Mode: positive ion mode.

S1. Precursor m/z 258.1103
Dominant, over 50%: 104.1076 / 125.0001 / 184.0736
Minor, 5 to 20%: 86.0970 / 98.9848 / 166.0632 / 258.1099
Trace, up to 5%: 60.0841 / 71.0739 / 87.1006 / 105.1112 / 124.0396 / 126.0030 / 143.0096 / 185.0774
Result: Neutral formula C8H20NO6P ([M+H]+); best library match Glycero-3-phosphocholine, SMILES C[N+](C)(C)CCOP(=O)([O-])OCC(O)CO. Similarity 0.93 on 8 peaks. It comes off at 15 s.
Peak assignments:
- 258.1099 C8H21NO6P+ precursor
- 184.0736 C5H15NO4P+ phosphocholine head group
- 166.0632 C5H13NO3P+ (loss of C3H8O3)
- 125.0001 C2H6O4P+
- 104.1076 C5H14NO+ choline
- 98.9848 H4O4P+
- 86.0970 C5H12N+

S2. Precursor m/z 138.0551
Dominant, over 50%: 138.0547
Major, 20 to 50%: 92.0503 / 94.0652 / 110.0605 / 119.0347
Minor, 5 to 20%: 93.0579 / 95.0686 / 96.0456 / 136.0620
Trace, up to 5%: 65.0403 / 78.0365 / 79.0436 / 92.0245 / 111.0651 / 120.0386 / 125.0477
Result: Composition C7H8NO2+; not identified further. It comes off at 18 s.
Peak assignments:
- 138.0547 C7H8NO2+ precursor
- 110.0605 C6H8NO+ (loss of CO)
- 96.0456 C5H6NO+ (loss of C2H2O)
- 94.0652 C6H8N+ (loss of CO2)
- 93.0579 C6H7N+•
- 92.0503 C6H6N+ (loss of CH2O2)

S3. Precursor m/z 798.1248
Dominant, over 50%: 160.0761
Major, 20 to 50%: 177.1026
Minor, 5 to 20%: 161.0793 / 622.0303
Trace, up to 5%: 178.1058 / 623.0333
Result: No annotation. It comes off at 26 s.

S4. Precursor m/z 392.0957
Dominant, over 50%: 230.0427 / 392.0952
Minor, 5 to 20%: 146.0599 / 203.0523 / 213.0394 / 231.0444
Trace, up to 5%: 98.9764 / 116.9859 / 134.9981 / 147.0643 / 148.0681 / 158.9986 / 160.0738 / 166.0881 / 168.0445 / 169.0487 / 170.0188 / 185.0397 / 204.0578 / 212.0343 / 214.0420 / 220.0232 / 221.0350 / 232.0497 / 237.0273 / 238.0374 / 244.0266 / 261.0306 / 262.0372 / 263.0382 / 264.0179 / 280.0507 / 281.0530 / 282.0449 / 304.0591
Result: C16H19NNaO9+; most likely C16H19NO9 as [M+Na]+. No structure assigned. It comes off at 34 s.
Peak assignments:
- 392.0952 C16H19NNaO9+ precursor
- 230.0427 C10H9NNaO4+
- 213.0394 C9H9O6+
- 146.0599 C9H8NO+
Chance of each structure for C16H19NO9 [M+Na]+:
- O=C(O)CC1(OC2OC(CO)C(O)C(O)C2O)C(=O)Nc2ccccc21 (0.16)
- not listed (0.84)

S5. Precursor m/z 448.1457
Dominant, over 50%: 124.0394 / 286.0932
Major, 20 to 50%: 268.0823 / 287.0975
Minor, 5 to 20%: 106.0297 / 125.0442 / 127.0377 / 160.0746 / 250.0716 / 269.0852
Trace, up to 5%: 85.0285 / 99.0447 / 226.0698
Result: C18H26NO12+; most likely C18H25NO12 as [M+H]+. No structure assigned. It comes off at 34 s.
Peak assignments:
- 286.0932 C12H16NO7+
- 268.0823 C12H14NO6+
- 250.0716 C12H12NO5+
- 124.0394 C6H6NO2+
- 106.0297 C6H4NO+
- 99.0447 C5H7O2+
- 85.0285 C4H5O2+
Chance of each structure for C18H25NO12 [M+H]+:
- O=C(OCC1OC(OC2(CO)OC(CO)C(O)C2O)C(O)C(O)C1O)c1cccnc1 (in silico) (0.16)
- O=C(OCC1OC(OC2OC(CO)C(O)C(O)C2O)C(O)C(O)C1O)c1cccnc1 (in silico) (0.05)
- not listed (0.79)

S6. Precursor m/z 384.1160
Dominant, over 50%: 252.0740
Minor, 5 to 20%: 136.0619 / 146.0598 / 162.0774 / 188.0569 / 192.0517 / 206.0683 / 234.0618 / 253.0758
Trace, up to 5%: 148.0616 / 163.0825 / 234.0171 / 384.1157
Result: S-N6-succinyladenosine, C14H17N5O8, [M+H]+, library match (level 2). SMILES O=C(O)CC(Nc1ncnc2c1ncn2C1OC(CO)C(O)C1O)C(=O)O Stereochemistry is not determined. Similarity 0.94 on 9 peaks. It comes off at 42 s.
Peak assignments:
- 384.1157 C14H18N5O8+ precursor
- 252.0740 C9H10N5O4+
- 234.0618 C8H12NO7+
- 206.0683 C8H8N5O2+

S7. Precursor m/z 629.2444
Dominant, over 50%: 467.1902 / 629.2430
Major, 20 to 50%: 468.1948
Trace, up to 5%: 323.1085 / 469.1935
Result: C27H42NaO15+; most likely C27H42O15 as [M+Na]+. No structure assigned. It comes off at 49 s.
Peak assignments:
- 629.2430 C27H42NaO15+ precursor
- 467.1902 C21H32NaO10+

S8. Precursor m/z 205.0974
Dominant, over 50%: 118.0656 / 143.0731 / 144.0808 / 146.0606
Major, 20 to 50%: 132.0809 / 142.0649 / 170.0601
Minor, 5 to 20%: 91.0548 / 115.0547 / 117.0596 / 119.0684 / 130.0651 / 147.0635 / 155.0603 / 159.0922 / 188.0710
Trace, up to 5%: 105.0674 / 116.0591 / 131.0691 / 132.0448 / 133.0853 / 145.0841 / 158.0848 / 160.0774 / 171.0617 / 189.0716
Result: Putatively Tryptophan (C11H12N2O2, [M+H]+): c12ccccc1c(CC(N)C(=O)O)c[nH]2 Regioisomers cannot be ruled out by MS2. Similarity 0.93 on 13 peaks. It comes off at 58 s.
Peak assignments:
- 188.0710 C11H10NO2+ (loss of NH3)
- 170.0601 C11H8NO+ (loss of H2O + NH3)
- 159.0922 C10H11N2+ tryptophan immonium
- 146.0606 C9H8NO+ (loss of C2H5NO)
- 144.0808 C10H10N+ (loss of CH3NO2)
- 143.0731 C10H9N+•
- 142.0649 C10H8N+ (loss of CH5NO2)
- 132.0809 C9H10N+ (loss of C2H3NO2)
- 130.0651 C9H8N+ indolylmethyl (quinolinium)
- 118.0656 C8H8N+ (loss of C3H5NO2)
- 115.0547 C9H7+ (loss of C2H6N2O2)
- 91.0548 C7H7+

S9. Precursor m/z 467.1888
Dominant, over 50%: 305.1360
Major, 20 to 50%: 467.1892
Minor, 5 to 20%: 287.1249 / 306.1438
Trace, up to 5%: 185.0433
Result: C21H32NaO10+; most likely C21H32O10 as [M+Na]+. No structure assigned. It comes off at 99 s.
Peak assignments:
- 467.1892 C21H32NaO10+ precursor
- 306.1438 C15H23NaO5+•
- 305.1360 C15H22NaO5+

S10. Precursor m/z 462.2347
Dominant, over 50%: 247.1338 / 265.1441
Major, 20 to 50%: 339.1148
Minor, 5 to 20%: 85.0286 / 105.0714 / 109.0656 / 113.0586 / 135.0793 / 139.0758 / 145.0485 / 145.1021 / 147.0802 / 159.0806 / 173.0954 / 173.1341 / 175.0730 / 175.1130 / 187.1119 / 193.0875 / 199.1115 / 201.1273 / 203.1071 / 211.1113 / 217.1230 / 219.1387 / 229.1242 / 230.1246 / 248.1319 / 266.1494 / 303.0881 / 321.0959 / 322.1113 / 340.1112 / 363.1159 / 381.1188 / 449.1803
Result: C21H36NO10+; most likely C21H32O10 as [M+NH4]+. No structure assigned. It comes off at 122 s.
Peak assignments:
- 265.1441 C15H21O4+
- 247.1338 C15H19O3+
- 229.1242 C15H17O2+
- 219.1387 C14H19O2+
- 217.1230 C14H17O2+
- 203.1071 C13H15O2+
- 201.1273 C14H17O+
- 199.1115 C14H15O+
- 193.0875 C11H13O3+
- 187.1119 C13H15O+
- 175.1130 C12H15O+
- 173.1341 C13H17+
- 159.0806 C11H11O+
- 147.0802 C10H11O+
- 145.1021 C11H13+
- 139.0758 C8H11O2+
- 109.0656 C7H9O+
- 85.0286 C4H5O2+

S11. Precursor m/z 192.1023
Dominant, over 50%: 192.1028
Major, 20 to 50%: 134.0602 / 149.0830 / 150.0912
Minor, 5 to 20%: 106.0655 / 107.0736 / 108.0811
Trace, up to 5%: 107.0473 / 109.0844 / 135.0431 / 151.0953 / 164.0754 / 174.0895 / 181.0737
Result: Composition C11H14NO2+; not identified further. Likely class: Pyridines and derivatives. It comes off at 165 s.
Peak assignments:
- 192.1028 C11H14NO2+ precursor
- 150.0912 C9H12NO+ (loss of C2H2O)
- 134.0602 C8H8NO+ (loss of C3H6O)
- 108.0811 C7H10N+ (loss of C4H4O2)
- 107.0736 C7H9N+•
- 106.0655 C7H8N+ (loss of C4H6O2)

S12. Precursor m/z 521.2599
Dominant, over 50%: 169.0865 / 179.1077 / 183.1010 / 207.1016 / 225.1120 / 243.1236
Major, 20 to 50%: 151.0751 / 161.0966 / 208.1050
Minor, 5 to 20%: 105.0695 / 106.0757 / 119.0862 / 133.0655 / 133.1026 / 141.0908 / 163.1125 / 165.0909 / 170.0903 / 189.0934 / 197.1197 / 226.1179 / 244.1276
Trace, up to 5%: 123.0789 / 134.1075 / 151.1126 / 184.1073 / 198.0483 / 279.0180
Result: Composition C24H41O12+; not identified further. It comes off at 170 s.
Peak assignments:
- 243.1236 C12H19O5+
- 225.1120 C12H17O4+
- 207.1016 C12H15O3+
- 179.1077 C11H15O2+
- 169.0865 C9H13O3+
- 165.0909 C10H13O2+
- 163.1125 C11H15O+
- 161.0966 C11H13O+
- 151.1126 C10H15O+
- 151.0751 C9H11O2+
- 141.0908 C8H13O2+
- 133.1026 C10H13+
- 133.0655 C9H9O+
- 119.0862 C9H11+
- 105.0695 C8H9+

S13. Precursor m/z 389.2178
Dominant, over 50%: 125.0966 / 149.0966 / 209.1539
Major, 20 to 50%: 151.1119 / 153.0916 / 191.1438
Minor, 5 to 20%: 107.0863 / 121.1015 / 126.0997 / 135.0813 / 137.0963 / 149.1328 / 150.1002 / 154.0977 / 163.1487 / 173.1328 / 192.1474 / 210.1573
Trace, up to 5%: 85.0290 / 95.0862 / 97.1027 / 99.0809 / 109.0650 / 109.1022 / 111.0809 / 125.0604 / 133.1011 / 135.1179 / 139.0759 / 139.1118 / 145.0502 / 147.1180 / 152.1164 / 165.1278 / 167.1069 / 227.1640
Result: C19H33O8+; most likely C19H32O8 as [M+H]+. No structure assigned. It comes off at 195 s.
Peak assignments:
- 209.1539 C13H21O2+
- 191.1438 C13H19O+
- 173.1328 C13H17+
- 163.1487 C12H19+
- 153.0916 C9H13O2+
- 151.1119 C10H15O+
- 149.1328 C11H17+
- 149.0966 C10H13O+
- 137.0963 C9H13O+
- 135.0813 C9H11O+
- 133.1011 C10H13+
- 125.0966 C8H13O+
- 125.0604 C7H9O2+
- 121.1015 C9H13+
- 111.0809 C7H11O+
- 107.0863 C8H11+

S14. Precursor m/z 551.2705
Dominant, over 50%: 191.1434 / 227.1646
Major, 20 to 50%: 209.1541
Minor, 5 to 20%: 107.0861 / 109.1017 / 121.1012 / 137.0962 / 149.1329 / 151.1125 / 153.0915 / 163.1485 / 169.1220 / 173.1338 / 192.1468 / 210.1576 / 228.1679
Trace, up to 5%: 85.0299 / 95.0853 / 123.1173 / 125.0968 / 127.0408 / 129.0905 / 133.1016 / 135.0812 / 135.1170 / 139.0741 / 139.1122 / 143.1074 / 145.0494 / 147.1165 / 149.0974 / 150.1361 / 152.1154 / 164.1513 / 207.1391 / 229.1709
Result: Composition C25H43O13+; not identified further. It comes off at 199 s.
Peak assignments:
- 227.1646 C13H23O3+
- 209.1541 C13H21O2+
- 191.1434 C13H19O+
- 173.1338 C13H17+
- 169.1220 C10H17O2+
- 163.1485 C12H19+
- 153.0915 C9H13O2+
- 151.1125 C10H15O+
- 149.1329 C11H17+
- 149.0974 C10H13O+
- 139.1122 C9H15O+
- 137.0962 C9H13O+
- 125.0968 C8H13O+
- 121.1012 C9H13+
- 109.1017 C8H13+
- 107.0861 C8H11+

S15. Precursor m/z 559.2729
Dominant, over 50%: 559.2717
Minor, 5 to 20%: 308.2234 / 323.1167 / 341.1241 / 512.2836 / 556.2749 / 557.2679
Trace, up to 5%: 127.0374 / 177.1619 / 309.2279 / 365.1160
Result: Not annotated. It comes off at 216 s.

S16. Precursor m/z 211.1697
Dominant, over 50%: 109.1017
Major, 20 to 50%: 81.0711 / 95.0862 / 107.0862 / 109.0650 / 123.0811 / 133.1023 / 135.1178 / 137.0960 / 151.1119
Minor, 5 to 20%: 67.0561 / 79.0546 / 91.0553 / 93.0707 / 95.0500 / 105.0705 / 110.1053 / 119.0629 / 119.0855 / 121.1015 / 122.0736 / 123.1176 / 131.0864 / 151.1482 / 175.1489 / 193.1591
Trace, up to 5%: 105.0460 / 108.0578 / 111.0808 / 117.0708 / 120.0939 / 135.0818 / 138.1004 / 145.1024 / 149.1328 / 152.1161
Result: Composition C13H23O2+; not identified further. It comes off at 246 s.
Peak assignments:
- 193.1591 C13H21O+ (loss of H2O)
- 175.1489 C13H19+ (loss of 2 H2O)
- 151.1482 C11H19+ (loss of C2H4O2)
- 151.1119 C10H15O+ (loss of C3H8O)
- 149.1328 C11H17+ (loss of C2H6O2)
- 145.1024 C11H13+ (loss of C2H10O2)
- 137.0960 C9H13O+ (loss of C4H10O)
- 135.1178 C10H15+ (loss of C3H8O2)
- 133.1023 C10H13+ (loss of C3H10O2)
- 131.0864 C10H11+ (loss of C3H12O2)
- 123.1176 C9H15+ (loss of C4H8O2)
- 123.0811 C8H11O+ (loss of C5H12O)
- 121.1015 C9H13+ (loss of C4H10O2)
- 111.0808 C7H11O+
- 109.1017 C8H13+
- 109.0650 C7H9O+
- 107.0862 C8H11+
- 105.0705 C8H9+
- 95.0862 C7H11+
- 95.0500 C6H7O+
- 93.0707 C7H9+
- 91.0553 C7H7+
- 81.0711 C6H9+
- 79.0546 C6H7+

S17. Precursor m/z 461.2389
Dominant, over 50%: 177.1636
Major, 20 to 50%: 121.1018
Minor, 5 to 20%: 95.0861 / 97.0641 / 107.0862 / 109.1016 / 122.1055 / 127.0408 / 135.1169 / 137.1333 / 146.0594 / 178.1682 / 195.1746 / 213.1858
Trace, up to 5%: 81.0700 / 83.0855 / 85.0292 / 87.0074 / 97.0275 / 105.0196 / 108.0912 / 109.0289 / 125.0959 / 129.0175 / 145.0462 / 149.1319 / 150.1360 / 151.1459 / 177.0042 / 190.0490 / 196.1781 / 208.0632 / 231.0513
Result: Composition C22H37O10+; not identified further. It comes off at 251 s.
Peak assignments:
- 213.1858 C13H25O2+
- 195.1746 C13H23O+
- 177.1636 C13H21+
- 137.1333 C10H17+
- 135.1169 C10H15+
- 121.1018 C9H13+
- 109.1016 C8H13+
- 107.0862 C8H11+
- 95.0861 C7H11+
- 85.0292 C4H5O2+

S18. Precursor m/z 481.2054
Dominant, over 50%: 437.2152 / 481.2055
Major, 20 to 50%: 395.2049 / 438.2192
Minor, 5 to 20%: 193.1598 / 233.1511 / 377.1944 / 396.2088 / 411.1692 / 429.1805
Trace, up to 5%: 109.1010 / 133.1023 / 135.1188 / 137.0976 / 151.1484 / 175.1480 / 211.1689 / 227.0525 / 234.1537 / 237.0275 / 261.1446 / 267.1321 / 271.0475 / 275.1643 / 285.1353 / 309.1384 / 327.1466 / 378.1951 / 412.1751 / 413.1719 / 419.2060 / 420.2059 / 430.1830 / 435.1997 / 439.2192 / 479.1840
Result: C22H34NaO10+; most likely C22H34O10 as [M+Na]+. No structure assigned. It comes off at 261 s.
Peak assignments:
- 481.2055 C22H34NaO10+ precursor
- 437.2152 C21H34NaO8+ (loss of CO2)
- 419.2060 C21H32NaO7+ (loss of CH2O3)
- 395.2049 C19H32NaO7+ (loss of C3H2O3)
- 377.1944 C19H30NaO6+
- 327.1466 C16H23O7+
- 233.1511 C13H22NaO2+
- 193.1598 C13H21O+

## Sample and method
Source given for the study: food metagenome
Mass spectrometer: maXis
Extract: ethanol-water (19:1)
Food category: food_source_plant
Setting: solid material, frozen
Material: Walnuts
Method: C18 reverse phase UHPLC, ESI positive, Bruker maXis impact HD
Dataset: GFOP - Food - Beverage - Data set 1
MassIVE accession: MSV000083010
